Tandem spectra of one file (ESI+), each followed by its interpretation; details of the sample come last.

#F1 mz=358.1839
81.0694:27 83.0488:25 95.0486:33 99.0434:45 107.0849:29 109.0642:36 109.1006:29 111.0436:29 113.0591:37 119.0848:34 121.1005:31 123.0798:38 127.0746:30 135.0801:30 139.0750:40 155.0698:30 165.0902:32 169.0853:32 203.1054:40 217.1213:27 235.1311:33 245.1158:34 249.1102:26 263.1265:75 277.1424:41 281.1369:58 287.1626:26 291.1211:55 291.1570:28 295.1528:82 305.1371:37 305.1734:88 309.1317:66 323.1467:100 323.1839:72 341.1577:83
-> C17H28NO7+; most likely C17H24O7 as [M+NH4]+. No structure assigned. Estimated probability 0.92. Retention time: 378 s.
Peak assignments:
  81.0694 = C6H9+
  83.0488 = C5H7O+
  95.0486 = C6H7O+
  99.0434 = C5H7O2+
  107.0849 = C8H11+
  109.0642 = C7H9O+
  109.1006 = C8H13+
  111.0436 = C6H7O2+
  113.0591 = C6H9O2+
  119.0848 = C9H11+
  123.0798 = C8H11O+
  127.0746 = C7H11O2+
  135.0801 = C9H11O+
  139.0750 = C8H11O2+
  155.0698 = C8H11O3+
  165.0902 = C10H13O2+
  169.0853 = C9H13O3+
  217.1213 = C14H17O2+
  235.1311 = C14H19O3+
  245.1158 = C15H17O3+
  249.1102 = C14H17O4+
  263.1265 = C15H19O4+ (C2H9NO3 lost)
  277.1424 = C16H21O4+ (CH7NO3 lost)
  281.1369 = C15H21O5+ (C2H7NO2 lost)
  291.1211 = C16H19O5+ (CH9NO2 lost)
  295.1528 = C16H23O5+ (CH5NO2 lost)
  305.1371 = C17H21O5+ (2 H2O + NH3 lost)
  309.1317 = C16H21O6+ (CH7NO lost)
  323.1467 = C17H23O6+ (H2O + NH3 lost)
  341.1577 = C17H25O7+ (NH3 lost)

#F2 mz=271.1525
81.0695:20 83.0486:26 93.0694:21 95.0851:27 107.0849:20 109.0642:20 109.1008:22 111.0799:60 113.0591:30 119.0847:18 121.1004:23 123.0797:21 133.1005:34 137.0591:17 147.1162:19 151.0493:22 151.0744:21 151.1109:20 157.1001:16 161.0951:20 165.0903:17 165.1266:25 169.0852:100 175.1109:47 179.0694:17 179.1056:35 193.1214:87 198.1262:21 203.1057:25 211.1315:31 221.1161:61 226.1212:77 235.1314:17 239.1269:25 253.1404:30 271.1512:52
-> The ion is C14H23O5+. Estimated probability 1.00. Retention time: 379 s.
Peak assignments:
  81.0695 = C6H9+
  83.0486 = C5H7O+
  93.0694 = C7H9+
  95.0851 = C7H11+
  107.0849 = C8H11+
  109.0642 = C7H9O+
  109.1008 = C8H13+
  111.0799 = C7H11O+
  113.0591 = C6H9O2+
  119.0847 = C9H11+
  123.0797 = C8H11O+
  133.1005 = C10H13+
  137.0591 = C8H9O2+
  147.1162 = C11H15+
  151.0744 = C9H11O2+
  151.1109 = C10H15O+
  157.1001 = C12H13+
  161.0951 = C11H13O+
  165.0903 = C10H13O2+
  165.1266 = C11H17O+
  169.0852 = C9H13O3+
  175.1109 = C12H15O+ (C2H8O4 lost)
  179.1056 = C11H15O2+ (C3H8O3 lost)
  193.1214 = C12H17O2+ (C2H6O3 lost)
  203.1057 = C13H15O2+ (CH8O3 lost)
  211.1315 = C12H19O3+ (C2H4O2 lost)
  221.1161 = C13H17O3+ (CH6O2 lost)
  235.1314 = C14H19O3+ (2 H2O lost)
  239.1269 = C13H19O4+ (CH4O lost)
  271.1512 = C14H23O5+ (precursor)

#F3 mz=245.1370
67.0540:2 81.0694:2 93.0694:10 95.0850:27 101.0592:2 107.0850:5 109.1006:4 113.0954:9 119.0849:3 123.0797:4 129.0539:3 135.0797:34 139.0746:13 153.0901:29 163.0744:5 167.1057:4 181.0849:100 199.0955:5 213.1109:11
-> C12H21O5+; most likely C12H20O5 as [M+H]+. No structure assigned. Estimated probability 0.97. Retention time: 379 s.
Peak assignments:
  93.0694 = C7H9+
  95.0850 = C7H11+
  107.0850 = C8H11+
  113.0954 = C7H13O+
  135.0797 = C9H11O+
  139.0746 = C8H11O2+
  153.0901 = C9H13O2+ (C3H8O3 lost)
  163.0744 = C10H11O2+ (C2H10O3 lost)
  167.1057 = C10H15O2+ (C2H6O3 lost)
  181.0849 = C10H13O3+ (C2H8O2 lost)
  199.0955 = C10H15O4+ (C2H6O lost)
  213.1109 = C11H17O4+ (CH4O lost)

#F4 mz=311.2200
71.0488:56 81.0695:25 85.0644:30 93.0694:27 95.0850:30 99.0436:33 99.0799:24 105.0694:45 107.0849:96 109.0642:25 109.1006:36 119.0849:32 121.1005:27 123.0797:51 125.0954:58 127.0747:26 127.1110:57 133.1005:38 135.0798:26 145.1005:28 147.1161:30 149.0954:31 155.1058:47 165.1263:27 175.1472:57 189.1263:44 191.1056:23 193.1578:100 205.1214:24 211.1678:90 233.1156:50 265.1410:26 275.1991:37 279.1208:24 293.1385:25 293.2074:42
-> The ion is C18H31O4+. Estimated probability 1.00. Retention time: 380 s.
Peak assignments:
  71.0488 = C4H7O+
  81.0695 = C6H9+
  85.0644 = C5H9O+
  93.0694 = C7H9+
  95.0850 = C7H11+
  99.0436 = C5H7O2+
  99.0799 = C6H11O+
  105.0694 = C8H9+
  107.0849 = C8H11+
  109.0642 = C7H9O+
  109.1006 = C8H13+
  119.0849 = C9H11+
  123.0797 = C8H11O+
  125.0954 = C8H13O+
  127.0747 = C7H11O2+
  127.1110 = C8H15O+
  133.1005 = C10H13+
  135.0798 = C9H11O+
  145.1005 = C11H13+
  147.1161 = C11H15+
  149.0954 = C10H13O+
  155.1058 = C9H15O2+
  165.1263 = C11H17O+
  175.1472 = C13H19+
  193.1578 = C13H21O+
  211.1678 = C13H23O2+
  275.1991 = C18H27O2+ (2 H2O lost)

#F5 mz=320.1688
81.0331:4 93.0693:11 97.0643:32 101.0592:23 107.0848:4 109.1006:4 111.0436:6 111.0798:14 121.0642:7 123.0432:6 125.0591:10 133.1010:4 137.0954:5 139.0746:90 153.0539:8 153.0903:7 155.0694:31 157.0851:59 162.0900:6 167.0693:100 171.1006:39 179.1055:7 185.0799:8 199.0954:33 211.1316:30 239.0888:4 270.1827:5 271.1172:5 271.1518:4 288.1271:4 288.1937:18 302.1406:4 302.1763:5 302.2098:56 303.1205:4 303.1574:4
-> C14H26NO7+; most likely C14H22O7 as [M+NH4]+. No structure assigned. Estimated probability 0.99. Retention time: 380 s.
Peak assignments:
  81.0331 = C5H5O+
  93.0693 = C7H9+
  97.0643 = C6H9O+
  101.0592 = C5H9O2+
  109.1006 = C8H13+
  111.0436 = C6H7O2+
  111.0798 = C7H11O+
  121.0642 = C8H9O+
  123.0432 = C7H7O2+
  125.0591 = C7H9O2+
  133.1010 = C10H13+
  137.0954 = C9H13O+
  139.0746 = C8H11O2+
  153.0539 = C8H9O3+
  153.0903 = C9H13O2+
  155.0694 = C8H11O3+
  157.0851 = C8H13O3+
  162.0900 = C10H12NO+
  167.0693 = C9H11O3+
  171.1006 = C9H15O3+
  179.1055 = C11H15O2+
  185.0799 = C9H13O4+
  199.0954 = C10H15O4+
  211.1316 = C12H19O3+

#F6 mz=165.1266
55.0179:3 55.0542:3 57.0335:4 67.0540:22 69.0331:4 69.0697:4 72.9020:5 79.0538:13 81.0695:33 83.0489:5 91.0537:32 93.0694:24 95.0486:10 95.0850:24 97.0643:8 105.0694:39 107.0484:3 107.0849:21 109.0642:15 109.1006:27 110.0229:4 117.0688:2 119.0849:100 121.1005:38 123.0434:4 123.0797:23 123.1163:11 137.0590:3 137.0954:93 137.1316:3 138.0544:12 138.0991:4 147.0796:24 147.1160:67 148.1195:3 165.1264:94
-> The ion is C11H17O+. Likely class: Organooxygen compounds. Possibly formed in the source. Estimated probability 1.00. Retention time: 381 s.
Peak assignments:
  67.0540 = C5H7+ (C6H10O lost)
  69.0331 = C4H5O+ (C7H12 lost)
  69.0697 = C5H9+ (C6H8O lost)
  79.0538 = C6H7+ (C5H10O lost)
  81.0695 = C6H9+ (C5H8O lost)
  83.0489 = C5H7O+ (C6H10 lost)
  91.0537 = C7H7+ (C4H10O lost)
  93.0694 = C7H9+ (C4H8O lost)
  95.0486 = C6H7O+ (C5H10 lost)
  95.0850 = C7H11+ (C4H6O lost)
  97.0643 = C6H9O+ (C5H8 lost)
  105.0694 = C8H9+ (C3H8O lost)
  107.0849 = C8H11+ (C3H6O lost)
  109.0642 = C7H9O+ (C4H8 lost)
  109.1006 = C8H13+ (C3H4O lost)
  119.0849 = C9H11+ (C2H6O lost)
  123.0797 = C8H11O+ (C3H6 lost)
  123.1163 = C9H15+ (C2H2O lost)
  137.0954 = C9H13O+ (C2H4 lost)
  147.1160 = C11H15+ (H2O lost)
  165.1264 = C11H17O+ (precursor)

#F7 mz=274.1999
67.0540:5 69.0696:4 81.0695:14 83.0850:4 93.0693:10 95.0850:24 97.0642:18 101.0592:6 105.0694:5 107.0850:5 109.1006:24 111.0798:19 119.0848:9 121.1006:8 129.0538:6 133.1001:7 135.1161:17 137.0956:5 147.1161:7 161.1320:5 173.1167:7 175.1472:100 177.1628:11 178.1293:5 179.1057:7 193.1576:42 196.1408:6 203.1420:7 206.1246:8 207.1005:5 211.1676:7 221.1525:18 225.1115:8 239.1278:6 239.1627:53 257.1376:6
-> C14H28NO4+; most likely C14H24O4 as [M+NH4]+. No structure assigned. Estimated probability 0.98. Retention time: 381 s.
Peak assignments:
  67.0540 = C5H7+
  69.0696 = C5H9+
  81.0695 = C6H9+
  83.0850 = C6H11+
  93.0693 = C7H9+
  95.0850 = C7H11+
  97.0642 = C6H9O+
  101.0592 = C5H9O2+
  105.0694 = C8H9+
  107.0850 = C8H11+
  109.1006 = C8H13+
  111.0798 = C7H11O+
  119.0848 = C9H11+
  129.0538 = C6H9O3+
  133.1001 = C10H13+
  135.1161 = C10H15+
  137.0956 = C9H13O+
  147.1161 = C11H15+
  161.1320 = C12H17+
  173.1167 = C9H17O3+
  175.1472 = C13H19+ (CH9NO4 lost)
  177.1628 = C13H21+ (CH7NO4 lost)
  179.1057 = C11H15O2+ (C3H13NO2 lost)
  193.1576 = C13H21O+ (CH7NO3 lost)
  203.1420 = C14H19O+ (H9NO3 lost)
  211.1676 = C13H23O2+ (CH5NO2 lost)
  221.1525 = C14H21O2+ (2 H2O + NH3 lost)
  239.1627 = C14H23O3+ (H2O + NH3 lost)

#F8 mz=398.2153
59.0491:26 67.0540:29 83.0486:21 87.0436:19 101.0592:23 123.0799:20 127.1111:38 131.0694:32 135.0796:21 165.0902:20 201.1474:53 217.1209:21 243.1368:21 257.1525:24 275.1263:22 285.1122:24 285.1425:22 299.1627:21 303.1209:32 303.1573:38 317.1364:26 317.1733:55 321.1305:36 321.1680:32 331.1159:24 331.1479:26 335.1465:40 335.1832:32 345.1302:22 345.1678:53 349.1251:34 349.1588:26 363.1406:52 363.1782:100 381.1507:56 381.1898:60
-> C20H32NO7+; most likely C20H28O7 as [M+NH4]+. No structure assigned. Estimated probability 0.95. Retention time: 381 s.
Peak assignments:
  59.0491 = C3H7O+
  67.0540 = C5H7+
  83.0486 = C5H7O+
  87.0436 = C4H7O2+
  101.0592 = C5H9O2+
  123.0799 = C8H11O+
  127.1111 = C8H15O+
  131.0694 = C6H11O3+
  135.0796 = C9H11O+
  165.0902 = C10H13O2+
  201.1474 = C11H21O3+
  217.1209 = C14H17O2+
  257.1525 = C17H21O2+
  299.1627 = C19H23O3+ (CH9NO4 lost)
  303.1209 = C17H19O5+ (C3H13NO2 lost)
  303.1573 = C18H23O4+ (C2H9NO3 lost)
  317.1364 = C18H21O5+ (C2H11NO2 lost)
  317.1733 = C19H25O4+ (CH7NO3 lost)
  321.1305 = C17H21O6+ (C3H11NO lost)
  321.1680 = C18H25O5+ (C2H7NO2 lost)
  335.1465 = C18H23O6+ (C2H9NO lost)
  335.1832 = C19H27O5+ (CH5NO2 lost)
  345.1678 = C20H25O5+ (2 H2O + NH3 lost)
  363.1782 = C20H27O6+ (H2O + NH3 lost)

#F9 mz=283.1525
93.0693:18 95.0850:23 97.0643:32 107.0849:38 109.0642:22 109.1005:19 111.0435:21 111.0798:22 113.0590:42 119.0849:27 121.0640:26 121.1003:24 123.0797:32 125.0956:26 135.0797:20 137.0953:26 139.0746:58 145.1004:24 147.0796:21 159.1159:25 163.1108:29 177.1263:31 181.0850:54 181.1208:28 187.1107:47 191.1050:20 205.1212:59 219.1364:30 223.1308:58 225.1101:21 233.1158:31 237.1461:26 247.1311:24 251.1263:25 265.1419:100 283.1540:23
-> The ion is C15H23O5+. Estimated probability 1.00. Retention time: 382 s.
Peak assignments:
  93.0693 = C7H9+
  95.0850 = C7H11+
  97.0643 = C6H9O+
  107.0849 = C8H11+
  109.0642 = C7H9O+
  109.1005 = C8H13+
  111.0435 = C6H7O2+
  111.0798 = C7H11O+
  113.0590 = C6H9O2+
  119.0849 = C9H11+
  121.0640 = C8H9O+
  123.0797 = C8H11O+
  125.0956 = C8H13O+
  135.0797 = C9H11O+
  137.0953 = C9H13O+
  139.0746 = C8H11O2+
  145.1004 = C11H13+
  147.0796 = C10H11O+
  159.1159 = C12H15+
  163.1108 = C11H15O+
  177.1263 = C12H17O+
  181.0850 = C10H13O3+
  181.1208 = C11H17O2+
  187.1107 = C13H15O+ (C2H8O4 lost)
  191.1050 = C12H15O2+ (C3H8O3 lost)
  205.1212 = C13H17O2+ (C2H6O3 lost)
  219.1364 = C14H19O2+ (CH2O2 + H2O lost)
  223.1308 = C13H19O3+ (C2H4O2 lost)
  225.1101 = C12H17O4+ (C3H6O lost)
  233.1158 = C14H17O3+ (CH6O2 lost)
  247.1311 = C15H19O3+ (2 H2O lost)
  251.1263 = C14H19O4+ (CH4O lost)
  265.1419 = C15H21O4+ (H2O lost)
  283.1540 = C15H23O5+ (precursor)

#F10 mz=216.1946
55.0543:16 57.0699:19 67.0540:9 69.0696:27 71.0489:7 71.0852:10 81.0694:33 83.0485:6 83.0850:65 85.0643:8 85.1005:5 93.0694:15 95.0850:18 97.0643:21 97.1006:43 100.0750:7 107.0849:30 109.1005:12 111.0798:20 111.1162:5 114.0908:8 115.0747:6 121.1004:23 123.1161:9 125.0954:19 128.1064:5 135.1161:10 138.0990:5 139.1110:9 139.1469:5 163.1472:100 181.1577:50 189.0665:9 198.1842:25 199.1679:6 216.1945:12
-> The ion is C12H26NO2+. Likely class: Fatty Acyls. Estimated probability 1.00. Retention time: 382 s.
Peak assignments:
  55.0543 = C4H7+
  57.0699 = C4H9+
  67.0540 = C5H7+
  69.0696 = C5H9+
  71.0489 = C4H7O+
  71.0852 = C5H11+
  81.0694 = C6H9+
  83.0485 = C5H7O+
  83.0850 = C6H11+
  85.0643 = C5H9O+
  85.1005 = C6H13+
  93.0694 = C7H9+
  95.0850 = C7H11+
  97.0643 = C6H9O+
  97.1006 = C7H13+
  100.0750 = C5H10NO+
  107.0849 = C8H11+
  109.1005 = C8H13+
  111.0798 = C7H11O+
  111.1162 = C8H15+
  114.0908 = C6H12NO+
  115.0747 = C6H11O2+
  123.1161 = C9H15+ (C3H11NO2 lost)
  128.1064 = C7H14NO+ (C5H12O lost)
  135.1161 = C10H15+ (C2H11NO2 lost)
  139.1110 = C9H15O+ (C3H11NO lost)
  139.1469 = C10H19+ (C2H7NO2 lost)
  163.1472 = C12H19+ (2 H2O + NH3 lost)
  181.1577 = C12H21O+ (H2O + NH3 lost)
  198.1842 = C12H24NO+ (H2O lost)
  199.1679 = C12H23O2+ (NH3 lost)
  216.1945 = C12H26NO2+ (precursor)

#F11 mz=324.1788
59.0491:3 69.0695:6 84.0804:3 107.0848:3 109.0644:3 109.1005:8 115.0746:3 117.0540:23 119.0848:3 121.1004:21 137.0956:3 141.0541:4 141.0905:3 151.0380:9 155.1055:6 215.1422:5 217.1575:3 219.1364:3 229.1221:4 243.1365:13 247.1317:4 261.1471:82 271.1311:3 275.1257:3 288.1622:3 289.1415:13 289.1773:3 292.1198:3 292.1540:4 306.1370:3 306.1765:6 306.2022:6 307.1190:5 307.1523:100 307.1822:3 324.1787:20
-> C17H26NO5+; most likely C17H22O5 as [M+NH4]+. No structure assigned. Estimated probability 0.95. Retention time: 382 s.
Peak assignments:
  69.0695 = C5H9+
  109.1005 = C8H13+
  117.0540 = C5H9O3+
  141.0541 = C7H9O3+
  151.0380 = C8H7O3+
  155.1055 = C9H15O2+
  215.1422 = C15H19O+
  243.1365 = C16H19O2+ (CH7NO3 lost)
  247.1317 = C15H19O3+ (C2H7NO2 lost)
  261.1471 = C16H21O3+ (CH5NO2 lost)
  289.1415 = C17H21O4+ (H2O + NH3 lost)
  307.1523 = C17H23O5+ (NH3 lost)
  324.1787 = C17H26NO5+ (precursor)

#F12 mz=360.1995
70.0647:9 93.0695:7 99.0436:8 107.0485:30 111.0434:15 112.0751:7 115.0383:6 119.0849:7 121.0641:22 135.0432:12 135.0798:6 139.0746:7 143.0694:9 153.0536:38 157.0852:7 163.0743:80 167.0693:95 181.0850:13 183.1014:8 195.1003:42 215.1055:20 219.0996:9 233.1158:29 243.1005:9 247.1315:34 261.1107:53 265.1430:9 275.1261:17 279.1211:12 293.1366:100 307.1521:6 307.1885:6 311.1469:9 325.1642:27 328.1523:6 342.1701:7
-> The ion is C17H30NO7+. Estimated probability 1.00. Retention time: 383 s.
Peak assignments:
  93.0695 = C7H9+
  99.0436 = C5H7O2+
  107.0485 = C7H7O+
  111.0434 = C6H7O2+
  115.0383 = C5H7O3+
  119.0849 = C9H11+
  121.0641 = C8H9O+
  135.0432 = C8H7O2+
  135.0798 = C9H11O+
  139.0746 = C8H11O2+
  143.0694 = C7H11O3+
  153.0536 = C8H9O3+
  157.0852 = C8H13O3+
  163.0743 = C10H11O2+
  167.0693 = C9H11O3+
  181.0850 = C10H13O3+
  183.1014 = C10H15O3+
  195.1003 = C11H15O3+
  215.1055 = C14H15O2+
  233.1158 = C14H17O3+
  243.1005 = C15H15O3+
  247.1315 = C15H19O3+
  261.1107 = C15H17O4+ (C2H13NO3 lost)
  275.1261 = C16H19O4+ (CH11NO3 lost)
  279.1211 = C15H19O5+ (C2H11NO2 lost)
  293.1366 = C16H21O5+ (CH9NO2 lost)
  307.1521 = C17H23O5+ (2 H2O + NH3 lost)
  311.1469 = C16H23O6+ (CH7NO lost)

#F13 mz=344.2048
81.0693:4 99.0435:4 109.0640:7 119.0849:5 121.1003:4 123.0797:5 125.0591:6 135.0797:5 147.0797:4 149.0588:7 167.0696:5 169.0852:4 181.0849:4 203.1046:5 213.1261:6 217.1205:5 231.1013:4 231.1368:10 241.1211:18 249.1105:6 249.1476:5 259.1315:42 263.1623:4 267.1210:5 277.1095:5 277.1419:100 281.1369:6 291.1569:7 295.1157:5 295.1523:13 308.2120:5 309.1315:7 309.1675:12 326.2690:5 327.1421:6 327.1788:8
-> C17H30NO6+; most likely C17H26O6 as [M+NH4]+. No structure assigned. Estimated probability 0.98. Retention time: 383 s.
Peak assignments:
  81.0693 = C6H9+
  99.0435 = C5H7O2+
  109.0640 = C7H9O+
  119.0849 = C9H11+
  123.0797 = C8H11O+
  125.0591 = C7H9O2+
  135.0797 = C9H11O+
  149.0588 = C9H9O2+
  167.0696 = C9H11O3+
  169.0852 = C9H13O3+
  181.0849 = C10H13O3+
  213.1261 = C15H17O+
  217.1205 = C14H17O2+
  231.1368 = C15H19O2+
  241.1211 = C16H17O2+
  249.1105 = C14H17O4+ (C3H13NO2 lost)
  249.1476 = C15H21O3+ (C2H9NO3 lost)
  259.1315 = C16H19O3+ (CH11NO3 lost)
  267.1210 = C14H19O5+ (C3H11NO lost)
  277.1419 = C16H21O4+ (CH9NO2 lost)
  281.1369 = C15H21O5+ (C2H9NO lost)
  291.1569 = C17H23O4+ (2 H2O + NH3 lost)
  295.1523 = C16H23O5+ (CH7NO lost)
  309.1675 = C17H25O5+ (H2O + NH3 lost)
  327.1788 = C17H27O6+ (NH3 lost)

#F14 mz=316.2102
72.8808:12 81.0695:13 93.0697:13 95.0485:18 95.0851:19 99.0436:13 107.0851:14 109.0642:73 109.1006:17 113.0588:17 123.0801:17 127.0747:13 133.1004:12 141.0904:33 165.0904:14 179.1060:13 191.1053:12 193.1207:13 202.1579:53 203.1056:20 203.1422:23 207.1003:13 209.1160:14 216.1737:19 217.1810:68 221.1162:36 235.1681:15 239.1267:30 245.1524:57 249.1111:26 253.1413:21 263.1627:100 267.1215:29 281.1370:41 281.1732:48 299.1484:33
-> The ion is C16H30NO5+. Estimated probability 0.96. Retention time: 383 s.
Peak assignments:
  81.0695 = C6H9+
  93.0697 = C7H9+
  95.0485 = C6H7O+
  95.0851 = C7H11+
  99.0436 = C5H7O2+
  107.0851 = C8H11+
  109.0642 = C7H9O+
  109.1006 = C8H13+
  113.0588 = C6H9O2+
  123.0801 = C8H11O+
  127.0747 = C7H11O2+
  133.1004 = C10H13+
  141.0904 = C8H13O2+
  165.0904 = C10H13O2+
  202.1579 = C14H20N+
  203.1056 = C13H15O2+
  203.1422 = C14H19O+
  216.1737 = C15H22N+
  217.1810 = C15H23N+•
  221.1162 = C13H17O3+ (C3H13NO2 lost)
  235.1681 = C15H23O2+ (CH7NO3 lost)
  239.1267 = C13H19O4+ (C3H11NO lost)
  245.1524 = C16H21O2+ (H9NO3 lost)
  253.1413 = C14H21O4+ (C2H9NO lost)
  263.1627 = C16H23O3+ (2 H2O + NH3 lost)
  281.1732 = C16H25O4+ (H2O + NH3 lost)

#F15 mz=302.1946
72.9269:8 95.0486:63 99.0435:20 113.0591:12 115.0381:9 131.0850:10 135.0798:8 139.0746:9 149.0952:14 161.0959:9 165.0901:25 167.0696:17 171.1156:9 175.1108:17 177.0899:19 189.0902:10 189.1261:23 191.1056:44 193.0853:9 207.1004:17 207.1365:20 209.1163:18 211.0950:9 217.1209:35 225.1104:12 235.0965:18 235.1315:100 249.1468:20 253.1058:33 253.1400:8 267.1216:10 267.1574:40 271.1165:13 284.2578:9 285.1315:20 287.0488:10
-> C15H28NO5+; most likely C15H24O5 as [M+NH4]+. No structure assigned. Estimated probability 0.96. Retention time: 384 s.
Peak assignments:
  95.0486 = C6H7O+
  99.0435 = C5H7O2+
  113.0591 = C6H9O2+
  115.0381 = C5H7O3+
  131.0850 = C10H11+
  135.0798 = C9H11O+
  139.0746 = C8H11O2+
  149.0952 = C10H13O+
  161.0959 = C11H13O+
  165.0901 = C10H13O2+
  171.1156 = C13H15+
  175.1108 = C12H15O+
  189.0902 = C12H13O2+
  189.1261 = C13H17O+
  191.1056 = C12H15O2+
  207.1004 = C12H15O3+ (C3H13NO2 lost)
  207.1365 = C13H19O2+ (C2H9NO3 lost)
  209.1163 = C12H17O3+ (C3H11NO2 lost)
  217.1209 = C14H17O2+ (CH11NO3 lost)
  225.1104 = C12H17O4+ (C3H11NO lost)
  235.1315 = C14H19O3+ (CH9NO2 lost)
  249.1468 = C15H21O3+ (2 H2O + NH3 lost)
  267.1574 = C15H23O4+ (H2O + NH3 lost)

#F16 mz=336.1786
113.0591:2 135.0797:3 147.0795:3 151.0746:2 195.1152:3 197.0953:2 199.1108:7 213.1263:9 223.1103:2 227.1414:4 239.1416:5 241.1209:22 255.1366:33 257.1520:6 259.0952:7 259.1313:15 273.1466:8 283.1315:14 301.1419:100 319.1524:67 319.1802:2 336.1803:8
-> C18H26NO5+; most likely C18H22O5 as [M+NH4]+. No structure assigned. Estimated probability 0.99. Retention time: 385 s.
Peak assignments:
  199.1108 = C14H15O+
  213.1263 = C15H17O+
  239.1416 = C17H19O+ (CH7NO4 lost)
  241.1209 = C16H17O2+ (C2H9NO3 lost)
  255.1366 = C17H19O2+ (CH7NO3 lost)
  257.1520 = C17H21O2+ (CH5NO3 lost)
  259.0952 = C15H15O4+ (C3H11NO lost)
  259.1313 = C16H19O3+ (C2H7NO2 lost)
  273.1466 = C17H21O3+ (CH5NO2 lost)
  283.1315 = C18H19O3+ (2 H2O + NH3 lost)
  301.1419 = C18H21O4+ (H2O + NH3 lost)
  319.1524 = C18H23O5+ (NH3 lost)
  336.1803 = C18H26NO5+ (precursor)

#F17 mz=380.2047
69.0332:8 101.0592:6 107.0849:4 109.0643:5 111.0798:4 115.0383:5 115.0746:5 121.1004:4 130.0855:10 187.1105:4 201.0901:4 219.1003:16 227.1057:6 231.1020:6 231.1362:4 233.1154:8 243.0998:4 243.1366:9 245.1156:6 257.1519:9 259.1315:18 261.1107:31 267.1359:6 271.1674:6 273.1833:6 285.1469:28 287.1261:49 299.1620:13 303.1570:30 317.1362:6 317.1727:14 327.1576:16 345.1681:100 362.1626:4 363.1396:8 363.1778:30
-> The ion is C20H30NO6+. Estimated probability 1.00. Retention time: 385 s.
Peak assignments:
  69.0332 = C4H5O+
  101.0592 = C5H9O2+
  107.0849 = C8H11+
  109.0643 = C7H9O+
  115.0383 = C5H7O3+
  115.0746 = C6H11O2+
  219.1003 = C13H15O3+
  233.1154 = C14H17O3+
  243.1366 = C16H19O2+
  245.1156 = C15H17O3+
  257.1519 = C17H21O2+
  259.1315 = C16H19O3+
  261.1107 = C15H17O4+
  267.1359 = C18H19O2+
  271.1674 = C18H23O2+
  273.1833 = C18H25O2+
  285.1469 = C18H21O3+ (C2H9NO3 lost)
  287.1261 = C17H19O4+ (C3H11NO2 lost)
  299.1620 = C19H23O3+ (CH7NO3 lost)
  303.1570 = C18H23O4+ (C2H7NO2 lost)
  317.1362 = C18H21O5+ (C2H9NO lost)
  317.1727 = C19H25O4+ (CH5NO2 lost)
  327.1576 = C20H23O4+ (2 H2O + NH3 lost)
  345.1681 = C20H25O5+ (H2O + NH3 lost)
  363.1778 = C20H27O6+ (NH3 lost)

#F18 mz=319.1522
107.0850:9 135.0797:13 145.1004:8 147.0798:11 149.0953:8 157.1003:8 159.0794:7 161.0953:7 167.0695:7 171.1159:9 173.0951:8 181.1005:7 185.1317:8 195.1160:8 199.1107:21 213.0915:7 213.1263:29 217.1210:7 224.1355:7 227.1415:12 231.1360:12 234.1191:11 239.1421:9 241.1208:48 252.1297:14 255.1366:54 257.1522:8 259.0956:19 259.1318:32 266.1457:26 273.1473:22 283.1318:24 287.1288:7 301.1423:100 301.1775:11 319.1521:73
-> The ion is C18H23O5+. Estimated probability 1.00. Retention time: 386 s.
Peak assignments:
  107.0850 = C8H11+
  135.0797 = C9H11O+
  145.1004 = C11H13+
  147.0798 = C10H11O+
  149.0953 = C10H13O+
  157.1003 = C12H13+
  159.0794 = C11H11O+
  161.0953 = C11H13O+
  167.0695 = C9H11O3+
  171.1159 = C13H15+
  173.0951 = C12H13O+
  181.1005 = C14H13+
  185.1317 = C14H17+
  195.1160 = C15H15+
  199.1107 = C14H15O+
  213.1263 = C15H17O+
  217.1210 = C14H17O2+
  227.1415 = C16H19O+ (C2H4O4 lost)
  231.1360 = C15H19O2+ (C3H4O3 lost)
  239.1421 = C17H19O+ (CH4O4 lost)
  241.1208 = C16H17O2+ (C2H6O3 lost)
  255.1366 = C17H19O2+ (CH2O2 + H2O lost)
  257.1522 = C17H21O2+ (CH2O3 lost)
  259.0956 = C15H15O4+ (C3H8O lost)
  259.1318 = C16H19O3+ (C2H4O2 lost)
  273.1473 = C17H21O3+ (CH2O2 lost)
  283.1318 = C18H19O3+ (2 H2O lost)
  301.1423 = C18H21O4+ (H2O lost)
  319.1521 = C18H23O5+ (precursor)

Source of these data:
Listed for the study as a whole: environmental samples, Synechococcus
Acquired on: Q Exactive Plus
Preparation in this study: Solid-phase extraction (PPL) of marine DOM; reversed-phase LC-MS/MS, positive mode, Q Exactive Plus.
Method: positive mode MS2, Q Exactive Plus
Material: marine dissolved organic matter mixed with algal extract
Title: DOM Inter-Laboratory-LCMS-2021-Lab030
Tags: DOM, Interlab study
Repository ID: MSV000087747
